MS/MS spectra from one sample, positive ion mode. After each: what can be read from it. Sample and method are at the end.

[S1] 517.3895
{119.088, 3}
{159.121, 3}
{163.112, 6} C11H15O+
{233.115, 16}
{235.132, 7}
{261.148, 100}
{262.152, 19}
{496.441, 4}
{515.375, 10}
{517.389, 69} precursor
Annotation: Ion C30H54NaO5+, likely [M+Na]+ of C30H54O5; structure open. Confidence 0.96. It comes off at 9.4 min.

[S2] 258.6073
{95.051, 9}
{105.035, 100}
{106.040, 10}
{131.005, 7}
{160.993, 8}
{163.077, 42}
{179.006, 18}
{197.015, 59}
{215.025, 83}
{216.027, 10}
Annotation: Unassigned. It comes off at 4.6 min.

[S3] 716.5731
{252.270, 19} C17H34N+
{264.270, 100} C18H34N+
{265.274, 18}
{282.281, 13} C18H36NO+
{506.497, 10} C33H64NO2+
{518.497, 29} C34H64NO2+ loss of C6H14O7
{519.503, 12}
{536.509, 17} C34H66NO3+ loss of C6H12O6
{537.512, 7}
{698.561, 7} C40H76NO8+ loss of H2O
Annotation: Ion C40H78NO9+, likely [M+H]+ of C40H77NO9; structure open. Likely class: Sphingolipids. Confidence 1.00. It comes off at 9.8 min.

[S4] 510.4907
{224.239, 12} C15H30N+
{236.238, 100} C16H30N+
{237.241, 19}
{252.269, 8} C17H34N+
{254.249, 16} C16H32NO+
{255.252, 4}
{264.270, 72} C18H34N+
{265.274, 16}
{282.280, 12} C18H36NO+
{492.478, 6} C32H62NO2+ loss of H2O
Annotation: Level 3: Cer 32:1;O2 | C32H63NO3 | [M+H]+. It comes off at 10.3 min.

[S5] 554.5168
{147.119, 4}
{207.177, 4}
{252.271, 23} C17H34N+
{253.269, 5}
{264.270, 100} C18H34N+
{265.275, 20}
{281.248, 4}
{282.283, 20} C18H36NO+
{506.494, 4}
{536.507, 4} C34H66NO3+ loss of H2O
Annotation: Ion C34H68NO4+, likely [M+H]+ of C34H67NO4; structure open. Confidence 0.99. It comes off at 10.5 min.

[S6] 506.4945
{177.130, 5}
{238.256, 9} C16H32N+
{250.254, 100} C17H32N+
{251.257, 18}
{254.249, 29} C16H32NO+
{255.253, 10}
{264.268, 11} C18H34N+
{268.266, 19} C17H34NO+
{282.279, 26} C18H36NO+
{283.283, 5}
Annotation: Ion C33H64NO2+, likely [M+H-H2O]+ of C33H65NO3; structure open. Likely class: Sphingolipids. Confidence 0.96. It comes off at 10.6 min.

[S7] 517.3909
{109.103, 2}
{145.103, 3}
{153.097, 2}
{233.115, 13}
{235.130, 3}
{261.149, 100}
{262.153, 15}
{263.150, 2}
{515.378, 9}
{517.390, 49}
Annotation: Ion C30H54NaO5+, likely [M+Na]+ of C30H54O5; structure open. Confidence 0.98. It comes off at 9.3 min.

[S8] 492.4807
{121.102, 9} C9H13+
{224.239, 11} C15H30N+
{236.238, 100} C16H30N+
{237.242, 17}
{254.250, 8} C16H32NO+
{264.270, 64} C18H34N+
{265.271, 12}
{282.280, 11} C18H36NO+
{336.800, 11}
{426.798, 11}
Annotation: Lipid: Cer 32:1;O2 (C32H63NO3, [M+H-H2O]+). It comes off at 10.3 min.

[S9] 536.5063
{81.071, 3}
{236.238, 4} C16H30N+
{250.252, 11} C17H32N+
{262.254, 100} C18H32N+
{263.258, 17}
{264.269, 21} C18H34N+
{265.274, 5}
{280.265, 17} C18H34NO+
{281.265, 3}
{282.282, 4} C18H36NO+
Annotation: Ion C34H66NO3+, likely [M+H]+ of C34H65NO3; structure open. Likely class: Sphingolipids. Confidence 0.96. It comes off at 10.4 min.

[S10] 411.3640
{107.086, 8} C8H11+
{135.117, 13} C10H15+
{149.096, 8} C10H13O+
{149.133, 9} C11H17+
{161.097, 16} C11H13O+
{163.149, 9} C12H19+
{175.112, 19} C12H15O+
{177.164, 7} C13H21+
{275.275, 14} C20H35+ loss of C9H12O
{411.364, 100} precursor
Annotation: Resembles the [M+H]+ spectrum of a known compound (CC(C)CCCC(C)C1CCC2C3=CC=C4CC(=O)CCC4(C)C3CCC21C, m/z 383.3308); the precursor differs by +C2H4. Likely C29H46O, observed as [M+H]+. It comes off at 10.6 min.

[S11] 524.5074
{238.254, 11} C16H32N+
{250.254, 100} C17H32N+
{251.258, 19}
{252.265, 2}
{264.269, 18} C18H34N+
{265.273, 5}
{268.266, 16} C17H34NO+
{269.266, 3}
{282.281, 3}
{506.497, 3}
Annotation: Ion C33H66NO3+, likely [M+H]+ of C33H65NO3; structure open. Likely class: Sphingolipids. Confidence 1.00. It comes off at 10.5 min.

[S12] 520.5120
{236.239, 2}
{252.270, 13} C17H34N+
{253.273, 2}
{256.265, 2}
{264.270, 100} C18H34N+
{265.273, 20}
{266.278, 2}
{282.280, 18} C18H36NO+
{283.282, 3}
{520.508, 3} precursor
Annotation: Fragments are those of a ceramide. Mass fits Cer 18:1;O2/16:0, C34H67NO3, as [M+H-H2O]+. It comes off at 10.8 min.

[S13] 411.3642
{81.071, 13} C6H9+
{95.086, 5} C7H11+
{97.065, 21} C6H9O+
{107.049, 5} C7H7O+
{107.087, 5} C8H11+
{109.065, 35} C7H9O+
{123.080, 7} C8H11O+
{135.117, 6} C10H15+
{157.102, 6} C12H13+
{411.365, 100} precursor
Annotation: Ion C29H47O+, likely [M+H]+ of C29H46O; structure open. Likely class: Steroids and steroid derivatives. Confidence 0.94. It comes off at 10.7 min.
Structure candidates for C29H46O [M+H]+, most likely first: Stigmasta-4,22-dien-3-one, CCC(C=CC(C)C1CCC2C3CCC4=CC(=O)CCC4(C)C3CCC12C)C(C)C 0.21; C=C(CCC(C)C1CCC2C3CCC4=CC(=O)CCC4(C)C3CCC12C)C(C)CC 0.03; something else 0.76

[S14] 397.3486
{95.086, 16} C7H11+
{135.118, 12} C10H15+
{145.102, 19} C11H13+
{147.119, 11} C11H15+
{149.133, 12} C11H17+
{159.118, 18} C12H15+
{161.097, 19} C11H13O+
{175.113, 15} C12H15O+
{261.260, 15} C19H33+ loss of C9H12O
{397.348, 100} precursor
Annotation: Ion formula probably C28H45O+. Confidence 0.76. It comes off at 10.3 min.

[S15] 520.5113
{81.072, 5}
{95.084, 5} C7H11+
{109.102, 6} C8H13+
{133.101, 5} C10H13+
{252.273, 11}
{253.275, 4}
{264.270, 100} C18H34N+
{265.271, 19}
{282.280, 19} C18H36NO+
{517.373, 5}
Annotation: ceramide; Cer 18:1;O2/16:0; C34H67NO3; [M+H-H2O]+. Double-bond positions are not determined. It comes off at 10.8 min.

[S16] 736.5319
{154.089, 10} C8H12NO2+
{172.098, 7} C8H14NO3+
{184.076, 100} C12H10NO+
{185.078, 5}
{538.455, 10}
{556.465, 54}
{557.470, 21}
{574.472, 9}
{733.485, 5}
{734.581, 8}
Annotation: ether phosphatidylcholine; PC O-34:6; C42H74NO7P; [M+H]+. It comes off at 8.3 min.

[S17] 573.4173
{289.142, 2}
{315.159, 4}
{317.175, 100} C17H26NaO4+
{318.177, 19}
{319.188, 5}
{570.445, 2}
{571.401, 6}
{573.417, 30} precursor
Annotation: Ion C33H58NaO6+, likely [M+Na]+ of C33H58O6; structure open. Confidence 0.91. It comes off at 9.6 min.

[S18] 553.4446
{71.089, 7}
{85.104, 24}
{89.062, 76}
{111.119, 8}
{133.089, 100}
{134.093, 8}
{177.116, 47}
{221.144, 6}
{239.156, 6} C16H19N2+
{551.365, 15}
Annotation: The ion is C28H61N2O8+. This ion alone may not settle the call. Confidence 0.92. It comes off at 7.3 min.

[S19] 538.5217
{252.269, 10} C17H34N+
{253.271, 3}
{256.266, 2}
{264.270, 100} C18H34N+
{265.273, 18}
{282.280, 20} C18H36NO+
{283.283, 4}
{336.805, 2}
{520.511, 3}
{521.516, 2}
Annotation: Fragments are those of a ceramide. Mass fits Cer 18:1;O2/16:0, C34H67NO3, as [M+H]+. It comes off at 10.8 min.

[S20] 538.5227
{252.269, 12} C17H34N+
{253.272, 2}
{256.267, 1}
{264.270, 100} C18H34N+
{265.273, 21}
{266.277, 2}
{282.279, 20} C18H36NO+
{283.285, 4}
{520.511, 4}
{521.515, 1}
Annotation: Fragments are those of a ceramide. Mass fits Cer 18:1;O2/16:0, C34H67NO3, as [M+H]+. It comes off at 10.7 min.

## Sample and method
Species: Homo sapiens
Acquired on: maXis
Preparation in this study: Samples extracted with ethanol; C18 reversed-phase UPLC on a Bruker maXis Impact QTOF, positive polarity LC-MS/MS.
Sample metadata: method: C18 RP-UPLC maXis Impact positive mode; clinical group: healthy late preterm infant; material: feces
Keywords: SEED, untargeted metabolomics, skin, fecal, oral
